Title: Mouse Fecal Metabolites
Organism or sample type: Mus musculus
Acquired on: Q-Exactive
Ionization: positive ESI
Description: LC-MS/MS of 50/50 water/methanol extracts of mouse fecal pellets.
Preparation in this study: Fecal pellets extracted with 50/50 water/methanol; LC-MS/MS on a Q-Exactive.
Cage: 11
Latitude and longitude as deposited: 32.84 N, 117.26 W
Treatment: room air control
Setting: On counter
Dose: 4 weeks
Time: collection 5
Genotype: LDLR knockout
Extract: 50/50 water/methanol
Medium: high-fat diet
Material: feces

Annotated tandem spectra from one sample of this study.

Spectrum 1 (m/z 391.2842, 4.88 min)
81.0700,"134" (C6H9+)
95.0855,"130" (C7H11+)
105.0699,"109" (C8H9+)
107.0856,"134" (C8H11+)
109.1013,"116" (C8H13+)
119.0857,"113" (C9H11+)
121.1013,"109"
133.1014,"120" (C10H13+)
135.1170,"101" (C10H15+)
145.1014,"577" (C11H13+)
147.1170,"190" (C11H15+)
149.0234,"154"
149.1326,"226" (C11H17+)
159.1168,"178" (C12H15+)
161.1326,"160" (C12H17+)
199.1485,"138" (C15H19+)
201.1642,"110" (C15H21+)
213.1640,"142" (C16H21+)
215.1795,"135" (C16H23+)
309.2569,"999" (C23H33+)
310.2603,"281"
319.2416,"112" (C24H31+)
337.2522,"286" (C24H33O+)
338.2558,"90"
355.2631,"972" (C24H35O2+)
356.2665,"297"
373.2736,"398" (C24H37O3+)
374.2768,"116"
Call: [M+H]+ of 12-Ketolithocholic acid (C24H38O4); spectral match. CC(CCC(=O)O)C1CCC2C3CCC4CC(O)CCC4(C)C3CC(=O)C12C. Belongs to Lipids and lipid-like molecules > Steroids and steroid derivatives.

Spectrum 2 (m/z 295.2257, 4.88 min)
55.0547,"269" (C4H7+)
57.0704,"292" (C4H9+)
67.0546,"749" (C5H7+)
69.0702,"390" (C5H9+)
71.0858,"751" (C5H11+)
79.0544,"303" (C6H7+)
81.0700,"979" (C6H9+)
83.0856,"399" (C6H11+)
93.0699,"567" (C7H9+)
95.0855,"814" (C7H11+)
97.1013,"434" (C7H13+)
99.0805,"674" (C6H11O+)
107.0856,"497" (C8H11+)
109.1013,"569" (C8H13+)
121.1028,"420"
123.1185,"270"
125.0963,"389" (C8H13O+)
133.0650,"999" (C9H9O+)
133.1013,"305" (C10H13+)
135.1170,"370" (C10H15+)
145.1014,"361" (C11H13+)
147.1190,"328"
149.1327,"268" (C11H17+)
151.1118,"464" (C10H15O+)
161.1346,"266"
251.1794,"407"
277.2155,"759" (C18H29O2+)
279.2315,"530"
Call: The ion is C18H31O3+.

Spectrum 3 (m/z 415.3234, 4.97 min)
81.0700,"92" (C6H9+)
83.0856,"28"
93.0699,"39"
95.0855,"106" (C7H11+)
105.0700,"31"
107.0856,"76" (C8H11+)
109.1012,"72" (C8H13+)
119.0857,"999" (C9H11+)
120.0890,"118"
121.1013,"68"
133.1014,"46" (C10H13+)
135.0807,"59" (C9H11O+)
135.1170,"85" (C10H15+)
145.1013,"30"
147.1169,"70" (C11H15+)
149.1326,"62" (C11H17+)
159.1189,"34"
161.1324,"83" (C12H17+)
163.1481,"36"
175.1482,"59" (C13H19+)
189.1640,"52" (C14H21+)
201.1641,"49" (C15H21+)
203.1795,"36"
215.1795,"70" (C16H23+)
243.2104,"32"
357.2788,"83" (C24H37O2+)
397.3105,"31"
415.3293,"144"
Call: The ion is C27H43O3+. Class: Steroids and steroid derivatives.

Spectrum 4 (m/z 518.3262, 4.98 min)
60.0812,"42" (C3H10N+)
67.0546,"11"
81.0700,"20"
86.0965,"172" (C5H12N+)
93.0700,"15"
95.0855,"21"
104.1070,"634" (C5H14NO+)
105.1103,"36"
107.0855,"14"
109.1010,"16"
121.1013,"10"
125.0000,"61" (C2H6O4P+)
126.0222,"26"
147.1167,"11"
184.0735,"999" (C5H15NO4P+)
185.0771,"55"
264.2681,"23"
500.3149,"31"
501.3190,"11"
518.3241,"74" (C26H49NO7P+ (precursor))
Call: [M+H]+ of LPC 18:3, C26H48NO7P (rule-based lipid annotation).

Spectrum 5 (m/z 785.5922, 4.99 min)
81.0700,"61" (C6H9+)
95.0855,"56" (C7H11+)
107.0855,"41" (C8H11+)
109.1012,"44" (C8H13+)
121.1012,"52"
135.1169,"84" (C10H15+)
147.1168,"51" (C11H15+)
149.1325,"63" (C11H17+)
161.1324,"64" (C12H17+)
163.1480,"41" (C12H19+)
175.1481,"61" (C13H19+)
181.1224,"36"
189.1638,"48" (C14H21+)
195.1382,"66" (C12H19O2+)
201.1640,"37"
203.1795,"32"
215.1794,"98" (C16H23+)
221.1535,"66" (C14H21O2+)
229.1947,"49" (C17H25+)
243.2103,"56" (C18H27+)
247.1688,"55" (C16H23O2+)
261.1843,"37"
275.1999,"41" (C18H27O2+)
321.2570,"60" (C24H33+)
339.2680,"138" (C24H35O+)
340.2714,"36"
357.2786,"999" (C24H37O2+)
358.2819,"278"
Call: The ion is C48H81O8+. Class: Steroids and steroid derivatives.
Candidates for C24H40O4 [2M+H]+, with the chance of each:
  Deoxycholic acid, CC(CCC(=O)O)C1CCC2C3CCC4CC(O)CCC4(C)C3CC(O)C12C: 19%
  ChenoDeoxyCholic acid, CC(CCC(=O)O)C1CCC2C3C(O)CC4CC(O)CCC4(C)C3CCC12C: 17%
  Hyodeoxycholic acid, CC(CCC(=O)O)C1CCC2C3CC(O)C4CC(O)CCC4(C)C3CCC12C: 15%
  1beta,3alpha-Dihydroxy-5beta-cholan-24-oic Acid, CC(CCC(=O)O)C1CCC2C3CCC4CC(O)CC(O)C4(C)C3CCC12C: 8%
  CC(CCC(=O)O)C1CCC2C3CCC4CC(O)CCC4(C)C3C(O)CC12C: 8%
  something else: 33%

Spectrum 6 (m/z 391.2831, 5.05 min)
57.0703,"116" (C4H9+)
71.0858,"161" (C5H11+)
81.0700,"156" (C6H9+)
95.0855,"145" (C7H11+)
105.0699,"95" (C8H9+)
107.0856,"133" (C8H11+)
109.1012,"106" (C8H13+)
121.1012,"106"
133.1014,"121" (C10H13+)
135.1170,"122" (C10H15+)
145.1013,"276" (C11H13+)
147.1169,"148" (C11H15+)
149.0234,"999" (C8H5O3+)
149.1326,"147" (C11H17+)
150.0268,"101"
159.1168,"226" (C12H15+)
161.1323,"148" (C12H17+)
167.0339,"127" (C8H7O4+)
199.1484,"97" (C15H19+)
213.1639,"102" (C16H21+)
309.2567,"422" (C23H33+)
310.2600,"108"
337.2516,"188" (C24H33O+)
355.2629,"755" (C24H35O2+)
356.2666,"239"
357.2782,"254"
373.2732,"296" (C24H37O3+)
374.2769,"92"
Call: The ion is C24H39O4+.

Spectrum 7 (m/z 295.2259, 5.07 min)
55.0547,"153" (C4H7+)
57.0703,"224" (C4H9+)
67.0546,"349" (C5H7+)
69.0702,"268" (C5H9+)
71.0858,"386" (C5H11+)
79.0544,"165" (C6H7+)
81.0700,"518" (C6H9+)
83.0856,"271" (C6H11+)
93.0699,"272" (C7H9+)
95.0855,"414" (C7H11+)
97.1012,"240" (C7H13+)
99.0804,"224" (C6H11O+)
107.0855,"247" (C8H11+)
109.1013,"245" (C8H13+)
111.0441,"152" (C6H7O2+)
119.0856,"152" (C9H11+)
121.1013,"357"
125.0962,"184" (C8H13O+)
133.1013,"202" (C10H13+)
135.1169,"268" (C10H15+)
137.0599,"999" (C8H9O2+)
145.1013,"235" (C11H13+)
151.1117,"220" (C10H15O+)
209.1325,"153"
251.1792,"320"
277.1838,"364"
277.2200,"369"
279.2310,"161"
Call: The ion is C18H31O3+.

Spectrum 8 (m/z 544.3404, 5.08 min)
60.0812,"42" (C3H10N+)
86.0964,"166" (C5H12N+)
104.1069,"466" (C5H14NO+)
105.1103,"27"
124.9999,"66" (C2H6O4P+)
184.0734,"999" (C5H15NO4P+)
185.0769,"58"
526.3294,"14"
544.3403,"36" (C28H51NO7P+ (precursor))
Call: lysophosphatidylcholine; LPC 20:4; C28H50NO7P; [M+H]+.

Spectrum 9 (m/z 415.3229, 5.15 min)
69.0702,"146" (C5H9+)
81.0700,"326" (C6H9+)
93.0699,"156" (C7H9+)
95.0855,"408" (C7H11+)
97.1022,"181" (C7H13+)
105.0699,"170" (C8H9+)
106.0499,"297"
107.0855,"299" (C8H11+)
109.1013,"288" (C8H13+)
119.0857,"999" (C9H11+)
121.1014,"300"
133.1013,"189" (C10H13+)
135.1169,"284" (C10H15+)
145.0609,"535"
145.1032,"205"
147.1169,"269" (C11H15+)
149.1325,"197" (C11H17+)
159.1168,"249" (C12H15+)
161.1325,"270" (C12H17+)
175.1483,"170" (C13H19+)
201.1641,"158" (C15H21+)
215.1829,"191"
312.2530,"195"
357.2787,"383" (C24H37O2+)
397.3103,"648" (C27H41O2+)
398.3135,"229"
399.3311,"168"
415.3286,"354"
Call: The ion is C27H43O3+. Class: Steroids and steroid derivatives.

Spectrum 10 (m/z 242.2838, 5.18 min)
57.0703,"440" (C4H9+)
58.0736,"25"
69.0702,"8"
71.0858,"366" (C5H11+)
72.0891,"24"
83.0857,"6"
85.1012,"213" (C6H13+)
86.1045,"17"
95.0854,"7"
99.1170,"11"
109.1012,"5"
197.1902,"28"
242.2840,"999" (C16H36N+ (precursor))
Call: The ion is C16H36N+. Class: Organonitrogen compounds.

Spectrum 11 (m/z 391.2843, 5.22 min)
57.0704,"118" (C4H9+)
71.0858,"180" (C5H11+)
81.0700,"100" (C6H9+)
95.0854,"88" (C7H11+)
105.0700,"68" (C8H9+)
107.0855,"70" (C8H11+)
109.1025,"81"
119.0855,"49" (C9H11+)
121.1013,"69"
131.0858,"58" (C10H11+)
133.1014,"74" (C10H13+)
135.1171,"58" (C10H15+)
145.1012,"120" (C11H13+)
147.1169,"75" (C11H15+)
149.0234,"999" (C8H5O3+)
149.1326,"60" (C11H17+)
150.0266,"92"
159.1168,"145" (C12H15+)
161.1346,"77"
167.0339,"112" (C8H7O4+)
173.1349,"47"
199.1485,"53" (C15H19+)
213.1641,"56" (C16H21+)
309.2564,"109" (C23H33+)
337.2520,"87" (C24H33O+)
355.2630,"375" (C24H35O2+)
356.2664,"117"
373.2738,"159" (C24H37O3+)
Call: The ion is C24H39O4+. Class: Steroids and steroid derivatives.

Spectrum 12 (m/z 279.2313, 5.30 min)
55.0547,"259" (C4H7+)
57.0703,"246" (C4H9+)
67.0545,"559" (C5H7+)
69.0702,"710" (C5H9+)
71.0858,"135" (C5H11+)
81.0700,"947" (C6H9+)
83.0856,"701" (C6H11+)
93.0699,"244" (C7H9+)
95.0855,"999" (C7H11+)
97.1012,"735" (C7H13+)
105.0699,"133" (C8H9+)
107.0855,"245" (C8H11+)
109.1012,"506" (C8H13+)
111.1169,"338" (C8H15+)
119.0856,"198" (C9H11+)
121.1013,"315"
123.1168,"294" (C9H15+)
133.1013,"261" (C10H13+)
135.1170,"265" (C10H15+)
137.1326,"148" (C10H17+)
147.1169,"227" (C11H15+)
149.1326,"214" (C11H17+)
161.1324,"201" (C12H17+)
163.1479,"133" (C12H19+)
175.1483,"144" (C13H19+)
245.2260,"381"
263.2364,"285"
279.2312,"223" (C18H31O2+ (precursor))
Call: The ion is C18H31O2+. Class: Fatty Acyls.
Candidates, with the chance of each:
  12-hydroxyoctadec-9-eneperoxoic acid, CCCCCCC(O)CC=CCCCCCCCC(=O)OO as [M+H-2H2O]+: 6%
  octadeca-9,12-dieneperoxoic acid, CCCCCC=CCC=CCCCCCCCC(=O)OO as [M+H-H2O]+: 4%
  something else: 90%

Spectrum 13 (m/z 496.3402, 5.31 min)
60.0812,"53" (C3H10N+)
86.0964,"186" (C5H12N+)
87.0997,"10"
104.1069,"913" (C5H14NO+)
105.1102,"53"
124.9999,"67" (C2H6O4P+)
184.0734,"999" (C5H15NO4P+)
185.0769,"54"
313.2727,"20"
478.3293,"42" (C24H49NO6P+)
479.3329,"15"
496.3399,"118" (C24H51NO7P+ (precursor))
Call: Level 3: LPC 16:0 | C24H50NO7P | [M+H]+.

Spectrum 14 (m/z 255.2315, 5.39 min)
55.0547,"364" (C4H7+)
57.0704,"666" (C4H9+)
67.0546,"356" (C5H7+)
69.0702,"721" (C5H9+)
71.0858,"478" (C5H11+)
79.0544,"242" (C6H7+)
81.0700,"903" (C6H9+)
83.0857,"577" (C6H11+)
93.0699,"382" (C7H9+)
95.0856,"999" (C7H11+)
97.0650,"252" (C6H9O+)
97.1012,"477" (C7H13+)
105.0711,"233"
107.0855,"586" (C8H11+)
109.1012,"828" (C8H13+)
121.1012,"649"
123.1169,"364" (C9H15+)
133.1014,"308" (C10H13+)
135.1171,"695" (C10H15+)
147.1170,"523"
149.1326,"558"
159.1192,"252"
161.1347,"583"
163.1482,"360"
173.1328,"836"
175.1509,"393"
185.1330,"261"
219.2113,"255" (C16H27+)
Call: The ion is C16H31O2+.

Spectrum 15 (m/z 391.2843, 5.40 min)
57.0703,"133" (C4H9+)
71.0858,"189" (C5H11+)
81.0700,"138" (C6H9+)
93.0699,"76" (C7H9+)
95.0855,"134" (C7H11+)
105.0700,"77" (C8H9+)
107.0868,"89"
109.1026,"82"
119.0857,"63" (C9H11+)
121.1014,"71"
133.1014,"84" (C10H13+)
135.1168,"63" (C10H15+)
145.1013,"128" (C11H13+)
147.1170,"76" (C11H15+)
149.0234,"999" (C8H5O3+)
149.1327,"64" (C11H17+)
150.0289,"92"
153.0408,"292"
159.1169,"138" (C12H15+)
161.1324,"87" (C12H17+)
167.0339,"116" (C8H7O4+)
309.2568,"113" (C23H33+)
337.2523,"90" (C24H33O+)
351.1619,"69"
355.2629,"389" (C24H35O2+)
356.2661,"107"
369.1725,"90"
373.2728,"155" (C24H37O3+)
Call: The ion is C24H39O4+. Class: Steroids and steroid derivatives.

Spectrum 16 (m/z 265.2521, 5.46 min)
55.0547,"288" (C4H7+)
57.0704,"267" (C4H9+)
67.0546,"287" (C5H7+)
69.0702,"717" (C5H9+)
71.0858,"149" (C5H11+)
79.0544,"110" (C6H7+)
81.0700,"601" (C6H9+)
83.0856,"658" (C6H11+)
85.1013,"98" (C6H13+)
93.0699,"219" (C7H9+)
95.0855,"705" (C7H11+)
97.0648,"120" (C6H9O+)
97.1012,"608" (C7H13+)
107.0856,"246" (C8H11+)
109.1013,"478" (C8H13+)
111.0805,"89" (C7H11O+)
111.1169,"248" (C8H15+)
121.1013,"442"
123.1169,"204" (C9H15+)
135.1170,"451" (C10H15+)
137.1328,"104" (C10H17+)
149.1326,"316" (C11H17+)
151.1483,"96" (C11H19+)
163.1481,"192" (C12H19+)
177.1640,"119" (C13H21+)
247.2418,"559" (C18H31+)
248.2452,"128"
265.2522,"999" (C18H33O+ (precursor))
Call: The ion is C18H33O+. Class: Fatty Acyls.

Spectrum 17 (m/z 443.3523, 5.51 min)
57.0703,"22"
67.0545,"26"
69.0702,"58" (C5H9+)
81.0700,"125" (C6H9+)
83.0857,"35"
93.0700,"20"
95.0855,"101" (C7H11+)
97.1012,"31"
107.0857,"23"
109.1013,"92" (C8H13+)
121.1013,"25"
123.1169,"60" (C9H15+)
135.1169,"26"
136.0759,"70"
137.0960,"20"
137.1326,"27"
149.0962,"195" (C10H13O+)
149.1326,"23"
163.1117,"61" (C11H15O+)
165.0547,"49" (C9H9O3+)
165.0911,"999" (C10H13O2+)
166.0945,"80"
175.1118,"19"
177.0911,"55" (C11H13O2+)
182.0815,"70"
191.1068,"47" (C12H15O2+)
205.1224,"100" (C13H17O2+)
443.3503,"59" (C29H47O3+ (precursor))
Call: The ion is C29H47O3+. Class: Prenol lipids.

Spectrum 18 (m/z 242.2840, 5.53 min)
55.0548,"13"
57.0704,"454" (C4H9+)
58.0655,"5"
58.0737,"28"
69.0702,"20" (C5H9+)
71.0858,"319" (C5H11+)
72.0892,"17"
81.0701,"24"
83.0856,"14"
85.1013,"208" (C6H13+)
86.1048,"15"
91.0542,"10"
95.0855,"17"
97.1014,"10"
99.1172,"9"
107.0855,"11"
109.1015,"13"
121.1014,"10"
123.1172,"5"
131.0855,"9"
135.1168,"10"
147.1171,"9"
149.1323,"9"
161.1320,"9"
187.1484,"5"
242.2841,"999" (C16H36N+ (precursor))
Call: The ion is C16H36N+. Class: Organonitrogen compounds.

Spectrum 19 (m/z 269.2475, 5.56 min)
55.0548,"364" (C4H7+)
57.0704,"719" (C4H9+)
67.0546,"427" (C5H7+)
69.0702,"999" (C5H9+)
71.0859,"511" (C5H11+)
79.0544,"257" (C6H7+)
81.0700,"866" (C6H9+)
83.0857,"959" (C6H11+)
85.1013,"292" (C6H13+)
93.0699,"469" (C7H9+)
95.0856,"997" (C7H11+)
97.0649,"304" (C6H9O+)
97.1012,"825" (C7H13+)
107.0856,"525" (C8H11+)
109.1014,"551" (C8H13+)
111.0806,"254" (C7H11O+)
111.1169,"305" (C8H15+)
121.1014,"754"
123.1170,"423" (C9H15+)
125.0963,"210" (C8H13O+)
135.1171,"771" (C10H15+)
137.1328,"282" (C10H17+)
149.1327,"593"
163.1482,"333"
219.2109,"957" (C16H27+)
220.2141,"206"
237.2212,"565" (C16H29O+)
269.2477,"251" (C17H33O2+ (precursor))
Call: The ion is C17H33O2+. Class: Fatty Acyls.
Candidates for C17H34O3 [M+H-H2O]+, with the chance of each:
  methyl 7-hydroxyhexadecanoate, CCCCCCCCCC(O)CCCCCC(=O)OC: 7%
  methyl 10-hydroxyhexadecanoate, CCCCCCC(O)CCCCCCCCC(=O)OC: 7%
  methyl 8-hydroxyhexadecanoate, CCCCCCCCC(O)CCCCCCC(=O)OC: 6%
  methyl 6-hydroxyhexadecanoate, CCCCCCCCCCC(O)CCCCC(=O)OC: 5%
  methyl 9-hydroxyhexadecanoate, CCCCCCCC(O)CCCCCCCC(=O)OC: 3%
  something else: 72%

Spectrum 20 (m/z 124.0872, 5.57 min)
54.0343,"21" (C3H4N+)
55.0547,"30" (C4H7+)
56.0500,"76" (C3H6N+)
58.0660,"13"
59.0609,"30" (C2H7N2+)
64.9281,"18"
67.0550,"12"
68.0499,"40" (C4H6N+)
69.0702,"74" (C5H9+)
70.0654,"36" (C4H8N+)
80.0497,"49" (C5H6N+)
81.0449,"115" (C4H5N2+)
81.0701,"39"
82.0527,"338"
83.0605,"320" (C4H7N2+)
83.0858,"26"
84.0445,"34"
84.0563,"13"
84.0816,"14" (C5H10N+)
84.9597,"23"
85.0762,"27" (C4H9N2+)
95.0613,"21" (C5H7N2+)
96.0444,"23"
96.0682,"32"
97.0762,"65" (C5H9N2+)
107.0604,"102" (C6H7N2+)
109.0762,"24"
124.0872,"999" (C6H10N3+ (precursor))
Call: The ion is C6H10N3+.

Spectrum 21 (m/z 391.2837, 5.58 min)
57.0704,"150" (C4H9+)
71.0858,"192" (C5H11+)
81.0701,"130" (C6H9+)
86.0965,"149"
95.0856,"135" (C7H11+)
105.0700,"67" (C8H9+)
107.0856,"86" (C8H11+)
109.1013,"106" (C8H13+)
121.1014,"81"
126.0222,"199"
132.1022,"103"
133.1014,"79" (C10H13+)
135.1171,"79" (C10H15+)
145.1013,"130" (C11H13+)
147.1170,"75" (C11H15+)
149.0235,"999" (C8H5O3+)
149.1326,"92" (C11H17+)
150.0268,"89"
155.0105,"68"
159.1170,"141" (C12H15+)
161.1328,"76" (C12H17+)
167.0340,"102" (C8H7O4+)
309.2570,"180" (C23H33+)
337.2521,"96" (C24H33O+)
355.2634,"379" (C24H35O2+)
356.2664,"132"
373.2731,"151" (C24H37O3+)
374.2772,"60"
Call: Formula only (level 4): ion C24H39O4+; adduct uncertain.

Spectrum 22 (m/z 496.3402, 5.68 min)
57.0704,"16"
60.0812,"51" (C3H10N+)
69.0701,"11"
71.0858,"15"
81.0700,"20"
83.0856,"12"
86.0965,"193" (C5H12N+)
87.0441,"24"
95.0856,"24"
104.1070,"787" (C5H14NO+)
105.1103,"42"
107.0857,"14"
109.1014,"21"
116.0709,"21"
119.0856,"11"
121.1013,"11"
125.0000,"58" (C2H6O4P+)
135.1169,"18"
184.0736,"999" (C5H15NO4P+)
185.0772,"62"
187.0753,"20"
313.2735,"18"
478.3294,"48" (C24H49NO6P+)
479.3286,"11"
496.3407,"123" (C24H51NO7P+ (precursor))
Call: lysophosphatidylcholine; LPC 16:0; C24H50NO7P; [M+H]+.
